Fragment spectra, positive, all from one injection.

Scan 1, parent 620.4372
57.0704:46[C4H9+] 87.0443:18[C4H7O2+] 89.0599:100[C4H9O2+] 121.0649:25[C8H9O+] 131.0704:6[C6H11O3+] 133.0861:62[C6H13O3+] 147.0806:15[C10H11O+] 149.0964:4[C10H13O+] 163.1119:3[C11H15O+] 165.0912:14[C10H13O2+] 175.0970:3[C8H15O4+] 177.1126:14[C8H17O4+] 191.1070:3[C12H15O2+] 209.1173:5[C12H17O3+] 221.1383:2[C10H21O5+] 233.1903:28[C16H25O+] 277.2166:34[C18H29O2+] 321.2429:6[C20H33O3+]
Annotation: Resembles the [M+NH4]+ spectrum of Nonoxynol-9 (CCCCCCCCCc1ccc(OCCOCCOCCOCCOCCOCCOCCOCCOCCO)cc1, m/z 634.4525); the precursor differs by -CH2. Formula C32H58O10, [M+NH4]+. Reads as one CH2 fewer (demethylated form or lower homolog). The link is tentative. Retention time: 665 s.

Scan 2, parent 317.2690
57.0704:57[C4H9+] 67.0546:38[C5H7+] 69.0702:69[C5H9+] 71.0859:72[C5H11+] 81.0701:99[C6H9+] 83.0857:93[C6H11+] 93.0700:25 95.0856:100[C7H11+] 97.1013:80[C7H13+] 109.1013:54[C8H13+] 111.1169:36 121.1012:31 123.1169:37 133.1012:28 137.1328:25 147.1166:26 245.2263:50 263.2368:32[C18H31O+ (loss of 3 H2O)]
Annotation: Formula C18H36O4, ion [M+H]+. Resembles 9,10-Dihydroxystearic acid (CCCCCCCCC(O)C(O)CCCCCCCC(=O)O) but not peak for peak; possibly an isomer. Shorthand FA 18:0;O2. Branching and double-bond position are not determined by this spectrum. Retention time: 647 s.

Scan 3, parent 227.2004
55.0548:35[C4H7+] 57.0704:52[C4H9+] 67.0546:27[C5H7+] 69.0703:100[C5H9+] 71.0859:32[C5H11+] 81.0701:55[C6H9+] 83.0858:63[C6H11+] 93.0700:34[C7H9+] 95.0856:65[C7H11+] 97.0650:27[C6H9O+] 97.1014:47[C7H13+] 107.0857:39[C8H11+] 109.1014:46[C8H13+] 121.1013:56[C9H13+] 135.1170:64 149.1327:29[C11H17+ (loss of C3H10O2)] 191.1795:67[C14H23+ (loss of 2 H2O)] 209.1903:28[C14H25O+ (loss of H2O)]
Annotation: Ion formula C14H27O2+; adduct and structure open. Estimated probability 1.00. Retention time: 649 s.

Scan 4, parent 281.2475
57.0704:76[C4H9+] 67.0547:46[C5H7+] 69.0703:73[C5H9+] 81.0702:98[C6H9+] 83.0858:74[C6H11+] 93.0700:38[C7H9+] 95.0856:100[C7H11+] 97.1013:56[C7H13+] 99.0441:39[C5H7O2+] 107.0857:36[C8H11+] 109.1014:84[C8H13+] 121.1014:54[C9H13+] 133.1013:37[C10H13+] 135.1172:31[C10H15+] 147.1169:34[C11H15+] 245.2269:46[C18H29+ (loss of 2 H2O)] 263.2374:29[C18H31O+ (loss of H2O)] 281.2479:53[C18H33O2+ precursor]
Annotation: Ion formula C18H33O2+; adduct and structure open. Estimated probability 1.00. Retention time: 647 s.

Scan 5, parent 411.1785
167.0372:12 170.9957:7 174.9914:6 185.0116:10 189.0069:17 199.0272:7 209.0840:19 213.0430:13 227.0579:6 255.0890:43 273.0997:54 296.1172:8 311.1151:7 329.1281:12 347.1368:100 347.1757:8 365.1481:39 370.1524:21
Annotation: Not annotated. Retention time: 629 s.

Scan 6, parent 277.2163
67.0546:22[C5H7+] 69.0702:14[C5H9+] 79.0545:47[C6H7+] 81.0701:31[C6H9+] 83.0858:10[C6H11+] 91.0543:10[C7H7+] 93.0700:82[C7H9+] 95.0856:28[C7H11+] 105.0701:11[C8H9+] 107.0856:59[C8H11+] 109.1013:17[C8H13+] 119.0856:13[C9H11+] 121.1013:69[C9H13+] 133.1012:21[C10H13+] 135.1170:65[C10H15+] 147.1171:10[C11H15+] 149.1326:34[C11H17+] 277.2164:100[C18H29O2+ precursor]
Annotation: Ion formula C18H29O2+; adduct and structure open. Estimated probability 1.00. Retention time: 646 s.

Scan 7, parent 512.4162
57.0705:16[C4H9+] 71.0860:13[C5H11+] 85.1015:17[C6H13+] 87.0446:5[C4H7O2+] 89.0599:100[C4H9O2+] 117.0913:6[C6H13O2+] 133.0862:73[C6H13O3+] 141.1641:4 177.1125:19[C8H17O4+] 221.1385:6[C10H21O5+] 239.1489:5[C10H23O6+] 273.2440:4 283.1752:6[C12H27O7+] 327.2021:36[C14H31O8+] 467.3565:14 512.4188:15[C26H58NO8+ precursor]
Annotation: C26H58NO8+; most likely C26H54O8 as [M+NH4]+. No structure assigned. Estimated probability 0.93. Retention time: 659 s.
Chance of each structure for C26H54O8 [M+NH4]+: Dodecylheptaglycol, CCCCCCCCCCCCOCCOCCOCCOCCOCCOCCOCCO 0.30; CCCCCCCCCCC(C)OCCOCCOCCOCCOCCOCCOCCO (in silico) 0.05; none of these 0.65

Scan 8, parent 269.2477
57.0705:72[C4H9+] 69.0703:81[C5H9+] 71.0860:58[C5H11+] 81.0701:77[C6H9+] 83.0857:72[C6H11+] 85.1013:39[C6H13+] 95.0857:100[C7H11+] 97.1014:60[C7H13+] 107.0857:38[C8H11+] 109.1014:80[C8H13+] 121.1013:48[C9H13+] 123.1170:49[C9H15+] 135.1169:56[C10H15+] 137.1330:30[C10H17+] 149.1328:40 163.1486:34 233.2268:51[C17H29+ (loss of 2 H2O)] 251.2365:29[C17H31O+ (loss of H2O)]
Annotation: Ion formula C17H33O2+; adduct and structure open. Estimated probability 1.00. Retention time: 673 s.

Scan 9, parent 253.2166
55.0548:42[C4H7+] 67.0547:41[C5H7+] 69.0703:100[C5H9+] 81.0702:75[C6H9+] 83.0858:86[C6H11+] 95.0857:82[C7H11+] 97.1013:84[C7H13+] 109.1013:46[C8H13+] 111.1169:37[C8H15+] 121.1012:47[C9H13+] 123.1169:32[C9H15+] 133.1013:53[C10H13+] 135.1170:62[C10H15+] 147.1170:41 161.1328:41 217.1954:98[C16H25+ (loss of 2 H2O)] 235.2061:69[C16H27O+ (loss of H2O)] 253.2166:59[C16H29O2+ precursor]
Annotation: Ion formula C16H29O2+; adduct and structure open. Estimated probability 1.00. Retention time: 637 s.

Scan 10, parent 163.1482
55.0549:3[C4H7+] 57.0705:1 67.0547:5[C5H7+ (loss of C7H12)] 69.0703:7[C5H9+ (loss of C7H10)] 79.0545:12[C6H7+ (loss of C6H12)] 81.0701:24[C6H9+ (loss of C6H10)] 83.0857:5[C6H11+ (loss of C6H8)] 91.0546:2[C7H7+ (loss of C5H12)] 93.0700:30[C7H9+ (loss of C5H10)] 95.0857:24[C7H11+ (loss of C5H8)] 97.1013:1 107.0856:53[C8H11+ (loss of C4H8)] 109.1013:2 121.1013:45[C9H13+ (loss of C3H6)] 135.1170:10[C10H15+ (loss of C2H4)] 163.1483:100[C12H19+ precursor]
Annotation: Ion formula C12H19+; adduct and structure open. Estimated probability 0.99. Retention time: 639 s.

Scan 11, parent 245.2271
67.0547:9[C5H7+] 81.0702:17[C6H9+] 91.0544:10[C7H7+] 95.0856:19[C7H11+] 105.0701:11[C8H9+] 107.0858:10[C8H11+] 109.1014:11[C8H13+] 119.0855:19[C9H11+] 121.1014:15[C9H13+] 133.1014:25[C10H13+] 135.1172:12[C10H15+] 147.1169:25[C11H15+ (loss of C7H14)] 149.1327:13[C11H17+ (loss of C7H12)] 161.1327:24[C12H17+ (loss of C6H12)] 163.1482:13[C12H19+ (loss of C6H10)] 175.1487:15[C13H19+ (loss of C5H10)] 189.1640:10[C14H21+ (loss of C4H8)] 245.2267:100[C18H29+ precursor]
Annotation: Ion formula C18H29+; adduct and structure open. Estimated probability 1.00. Retention time: 671 s.

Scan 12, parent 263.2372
67.0547:22[C5H7+] 81.0702:44[C6H9+] 93.0700:13[C7H9+] 95.0857:51[C7H11+] 107.0857:10[C8H11+] 109.1014:35[C8H13+] 119.0858:12[C9H11+] 121.1014:16[C9H13+] 123.1170:18[C9H15+] 133.1015:17[C10H13+] 135.1170:14[C10H15+] 147.1171:14[C11H15+] 149.1329:11[C11H17+] 161.1328:14[C12H17+] 163.1486:12[C12H19+] 175.1485:10[C13H19+ (loss of C5H12O)] 245.2268:55[C18H29+ (loss of H2O)] 263.2375:100[C18H31O+ precursor]
Annotation: Ion formula C18H31O+; adduct and structure open. Class: Fatty Acyls. Estimated probability 1.00. Retention time: 672 s.

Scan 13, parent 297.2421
67.0547:30[C5H7+] 69.0703:19[C5H9+] 71.0859:30[C5H11+] 81.0702:65[C6H9+] 93.0701:22[C7H9+] 95.0857:58[C7H11+] 99.0808:24[C6H11O+] 107.0857:18[C8H11+] 109.1014:26[C8H13+] 121.1013:28[C9H13+] 123.1169:21[C9H15+] 133.1014:19[C10H13+] 135.1169:18[C10H15+] 147.1171:24[C11H15+] 261.1857:24 261.2220:25[C18H29O+ (loss of 2 H2O)] 279.2320:100[C18H31O2+ (loss of H2O)] 297.2424:50[C18H33O3+ precursor]
Annotation: Ion formula C18H33O3+; adduct and structure open. Estimated probability 1.00. Retention time: 631 s.

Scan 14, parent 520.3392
60.0813:6[C3H10N+] 86.0966:19[C5H12N+] 104.1071:97[C5H14NO+] 125.0000:6[C2H6O4P+] 184.0735:100[C5H15NO4P+] 502.3300:3 520.3406:9[C26H51NO7P+ precursor]
Annotation: lysophosphatidylcholine; LPC 18:2; C26H50NO7P; [M+H]+. Retention time: 647 s.

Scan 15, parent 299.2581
57.0704:66[C4H9+] 67.0547:39[C5H7+] 69.0703:54[C5H9+] 71.0859:80[C5H11+] 81.0701:100[C6H9+] 83.0858:66[C6H11+] 85.1014:26[C6H13+] 95.0856:85[C7H11+] 97.1013:63[C7H13+] 107.0856:24[C8H11+] 109.1013:45[C8H13+] 111.1169:29[C8H15+] 123.1169:38[C9H15+] 141.1274:33[C9H17O+] 155.1432:35[C10H19O+] 245.2267:40[C18H29+ (loss of 3 H2O)] 263.2372:32[C18H31O+ (loss of 2 H2O)] 299.2583:25[C18H35O3+ precursor]
Annotation: C18H35O3+; most likely C18H34O3 as [M+H]+. No structure assigned. Estimated probability 0.84. Retention time: 646 s.
Chance of each structure for C18H34O3 [M+H]+: 9-Oxooctadecanoic acid, CCCCCCCCCC(=O)CCCCCCCC(=O)O 0.46; 10-Oxooctadecanoic acid, CCCCCCCCC(=O)CCCCCCCCC(=O)O 0.05; FA 18:1+1O, CCCCCCCCC1OC1CCCCCCCC(=O)O 0.04; none of these 0.45

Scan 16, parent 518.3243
60.0812:6[C3H10N+] 86.0968:19[C5H12N+] 104.1071:92[C5H14NO+] 125.0001:5[C2H6O4P+] 149.9617:4 184.0737:100[C5H15NO4P+] 518.3243:6[C26H49NO7P+ precursor]
Annotation: Level 3: LPC 18:3 | C26H48NO7P | [M+H]+. Retention time: 630 s.

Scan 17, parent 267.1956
57.0341:50 67.0547:42[C5H7+] 79.0546:35[C6H7+] 81.0701:81[C6H9+] 93.0700:72[C7H9+] 95.0856:82[C7H11+] 107.0857:49[C8H11+] 109.0650:38[C7H9O+] 119.0856:34[C9H11+] 121.1014:56[C9H13+] 133.1015:60[C10H13+] 135.1170:39[C10H15+] 147.1169:69[C11H15+] 159.1171:80 177.1280:35 213.1642:40[C16H21+ (loss of 3 H2O)] 231.1752:48[C16H23O+ (loss of 2 H2O)] 249.1852:100[C16H25O2+ (loss of H2O)]
Annotation: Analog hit: FA 18:2;O3 | [M+H-2H2O]+ | delta -26.0157 | -C2H2. That gives C16H27O3+. The formula is firmer than the structure. Retention time: 629 s.

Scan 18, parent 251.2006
67.0547:19[C5H7+] 81.0701:33[C6H9+] 93.0701:18[C7H9+] 95.0856:44[C7H11+] 97.0649:24[C6H9O+] 107.0856:17[C8H11+] 109.1013:33[C8H13+] 119.0859:10[C9H11+] 121.1014:26[C9H13+] 123.1171:11[C9H15+] 133.1014:17[C10H13+] 135.1167:18[C10H15+] 149.1329:12[C11H17+] 159.1169:10 161.1327:11[C12H17+ (loss of C4H10O2)] 215.1802:27[C16H23+ (loss of 2 H2O)] 233.1905:17[C16H25O+ (loss of H2O)] 251.2009:100[C16H27O2+ precursor]
Annotation: Ion formula C16H27O2+; adduct and structure open. Estimated probability 1.00. Retention time: 646 s.

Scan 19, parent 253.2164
55.0550:22[C4H7+] 57.0704:82[C4H9+] 67.0547:36[C5H7+] 69.0703:45[C5H9+] 71.0861:21[C5H11+] 81.0701:78[C6H9+] 83.0856:26[C6H11+] 95.0857:100[C7H11+] 97.1013:25[C7H13+] 109.1014:54[C8H13+] 111.1173:20[C8H15+] 121.1017:22[C9H13+] 123.1169:34[C9H15+] 127.1116:26[C8H15O+] 137.1330:20[C10H17+] 217.1954:34[C16H25+ (loss of 2 H2O)] 235.2069:20[C16H27O+ (loss of H2O)] 253.2171:19[C16H29O2+ precursor]
Annotation: Ion formula C16H29O2+; adduct and structure open. Estimated probability 1.00. Retention time: 669 s.

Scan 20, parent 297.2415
57.0704:21[C4H9+] 67.0547:20[C5H7+] 69.0703:22[C5H9+] 71.0496:15[C4H7O+] 71.0859:15[C5H11+] 81.0701:45[C6H9+] 83.0858:25[C6H11+] 93.0701:20[C7H9+] 95.0857:54[C7H11+] 97.1013:14[C7H13+] 107.0857:20[C8H11+] 109.1013:32[C8H13+] 121.1013:25[C9H13+] 123.1170:14[C9H15+] 135.1169:20[C10H15+] 220.2145:13 238.2250:11 279.2322:100[C18H31O2+ (loss of H2O)]
Annotation: Ion formula C18H33O3+; adduct and structure open. Estimated probability 1.00. Retention time: 666 s.

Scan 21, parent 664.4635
57.0704:49[C4H9+] 87.0443:20[C4H7O2+] 89.0599:100[C4H9O2+] 121.0649:19[C8H9O+] 131.0705:7[C6H11O3+] 133.0861:62[C6H13O3+] 147.0806:15[C10H11O+] 149.0962:5[C10H13O+] 163.1118:3[C11H15O+] 165.0913:11[C10H13O2+] 175.0966:4[C8H15O4+] 177.1126:12[C8H17O4+] 191.1068:4[C12H15O2+] 209.1174:3[C12H17O3+] 233.1902:25 259.2065:3 277.2166:32[C18H29O2+] 321.2423:5[C20H33O3+]
Annotation: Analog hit: Nonoxynol-9 | CCCCCCCCCc1ccc(OCCOCCOCCOCCOCCOCCOCCOCCOCCO)cc1 | [M+NH4]+ | delta +30.0106 | +CH2O. Formula C34H62O11, [M+NH4]+. The formula is firmer than the structure. Retention time: 664 s.

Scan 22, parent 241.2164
55.0548:8[C4H7+] 57.0704:8[C4H9+] 67.0547:11[C5H7+] 69.0703:16[C5H9+] 71.0495:5[C4H7O+] 81.0702:27[C6H9+] 83.0858:18[C6H11+] 93.0701:9[C7H9+] 95.0857:23[C7H11+] 97.1013:11[C7H13+] 107.0856:10[C8H11+] 109.1014:25[C8H13+] 121.1013:11[C9H13+] 123.1170:17[C9H15+] 135.1170:15 149.1327:12 205.1954:11[C15H25+ (loss of 2 H2O)] 241.2166:100[C15H29O2+ precursor]
Annotation: Ion formula C15H29O2+; adduct and structure open. Estimated probability 0.99. Retention time: 660 s.

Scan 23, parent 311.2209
67.0547:19[C5H7+] 69.0704:19[C5H9+] 81.0701:36[C6H9+] 83.0494:19[C5H7O+] 85.0287:15[C4H5O2+] 93.0700:24[C7H9+] 95.0857:49[C7H11+] 99.0442:16[C5H7O2+] 107.0857:18[C8H11+] 109.1013:19[C8H13+] 111.0442:100[C6H7O2+] 121.1014:27[C9H13+] 135.1170:19[C10H15+] 237.2217:19[C16H29O+ (loss of C2H2O3)] 265.2165:27[C17H29O2+ (loss of CH2O2)] 275.2007:29[C18H27O2+ (loss of 2 H2O)] 293.2116:67[C18H29O3+ (loss of H2O)] 311.2229:33[C18H31O4+ precursor]
Annotation: Ion formula C18H31O4+; adduct and structure open. Estimated probability 1.00. Retention time: 632 s.

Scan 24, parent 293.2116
67.0548:18[C5H7+] 81.0702:29[C6H9+] 91.8877:20 93.0701:25[C7H9+] 95.0493:32[C6H7O+] 95.0858:42[C7H11+] 99.0443:24[C5H7O2+] 107.0857:23[C8H11+] 109.1015:26[C8H13+] 111.0442:75[C6H7O2+] 121.1016:23[C9H13+] 149.0964:19[C10H13O+] 151.0757:24[C9H11O2+] 179.1435:18[C12H19O+] 233.1902:20[C16H25O+ (loss of C2H4O2)] 257.1919:17 275.2006:62[C18H27O2+ (loss of H2O)] 293.2098:100[C18H29O3+ precursor]
Annotation: Ion formula C18H29O3+; adduct and structure open. Estimated probability 0.99. Retention time: 633 s.

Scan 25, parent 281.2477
55.0548:35[C4H7+] 57.0704:46[C4H9+] 67.0547:32[C5H7+] 69.0703:100[C5H9+] 81.0701:70[C6H9+] 83.0858:86[C6H11+] 95.0856:74[C7H11+] 97.1013:92[C7H13+] 99.0442:80[C5H7O2+] 109.1013:52[C8H13+] 111.1169:40[C8H15+] 119.0857:31[C9H11+] 121.1013:40[C9H13+] 133.1013:41[C10H13+] 147.1170:36[C11H15+] 245.2267:79[C18H29+ (loss of 2 H2O)] 263.2374:54[C18H31O+ (loss of H2O)] 281.2473:30[C18H33O2+ precursor]
Annotation: Ion formula C18H33O2+; adduct and structure open. Class: Fatty Acyls. Estimated probability 1.00. Retention time: 673 s.

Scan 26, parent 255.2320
55.0548:38[C4H7+] 57.0704:96[C4H9+] 69.0703:91[C5H9+] 71.0859:68[C5H11+] 81.0701:76[C6H9+] 83.0857:92[C6H11+] 85.1014:44[C6H13+] 93.0700:40[C7H9+] 95.0856:66[C7H11+] 97.1013:78[C7H13+] 107.0856:47[C8H11+] 109.1013:43[C8H13+] 121.1013:61[C9H13+] 135.1169:80[C10H15+] 149.1327:68 163.1483:46 219.2110:100[C16H27+ (loss of 2 H2O)] 237.2215:53[C16H29O+ (loss of H2O)]
Annotation: Ion formula C16H31O2+; adduct and structure open. Estimated probability 1.00. Retention time: 653 s.

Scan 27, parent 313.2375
67.0547:17[C5H7+] 69.0703:19[C5H9+] 81.0701:28[C6H9+] 83.0858:22[C6H11+] 93.0700:30[C7H9+] 95.0857:27[C7H11+] 97.1013:18[C7H13+] 107.0857:19[C8H11+] 109.1013:17[C8H13+] 121.1013:48[C9H13+] 133.1013:15[C10H13+] 135.1169:31[C10H15+] 149.1326:14[C11H17+] 231.2111:16[C17H27+ (loss of CH6O4)] 249.2218:15 277.2166:100[C18H29O2+ (loss of 2 H2O)] 295.2268:15[C18H31O3+ (loss of H2O)] 313.2375:72[C18H33O4+ precursor]
Annotation: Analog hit: FA 18:2;O3 | [M+H-H2O]+ | delta +2.0157 | +H2. That gives C18H33O4+. Suggests two more hydrogens (a reduced form). The formula is firmer than the structure. Retention time: 664 s.

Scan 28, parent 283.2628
57.0704:48[C4H9+] 67.0547:34[C5H7+] 69.0703:41[C5H9+] 71.0860:36[C5H11+] 81.0702:76[C6H9+] 83.0857:39[C6H11+] 93.0700:24[C7H9+] 95.0857:100[C7H11+] 97.1011:21[C7H13+] 107.0857:23[C8H11+] 109.1014:61[C8H13+] 121.1014:40[C9H13+] 123.1169:28[C9H15+] 135.1171:60[C10H15+] 141.1274:22[C9H17O+] 149.1326:31[C11H17+] 166.9862:29 247.2426:45[C18H31+ (loss of 2 H2O)]
Annotation: Ion formula C18H35O2+; adduct and structure open. Possibly formed in the source. Estimated probability 1.00. Retention time: 655 s.

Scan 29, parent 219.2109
55.0548:4[C4H7+] 67.0546:14[C5H7+] 69.0703:9[C5H9+] 79.0545:12[C6H7+] 81.0701:25[C6H9+] 83.0858:6[C6H11+] 93.0700:26[C7H9+] 95.0856:27[C7H11+] 107.0856:29[C8H11+] 109.1014:15[C8H13+] 121.1013:47[C9H13+ (loss of C7H14)] 123.1169:12[C9H15+ (loss of C7H12)] 135.1169:50[C10H15+ (loss of C6H12)] 137.1326:8[C10H17+ (loss of C6H10)] 149.1327:35[C11H17+ (loss of C5H10)] 163.1483:21[C12H19+ (loss of C4H8)] 177.1641:8[C13H21+ (loss of C3H6)] 219.2110:100[C16H27+ precursor]
Annotation: Ion formula C16H27+; adduct and structure open. Estimated probability 1.00. Retention time: 674 s.

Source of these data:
Acquired on: Q Exactive
Study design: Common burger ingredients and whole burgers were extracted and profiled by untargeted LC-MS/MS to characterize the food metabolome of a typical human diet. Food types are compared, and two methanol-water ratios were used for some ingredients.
Extract: methanol-water 1:1
Material: Cheese
Method: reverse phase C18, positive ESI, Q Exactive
Study: Burger ingredients common human diet
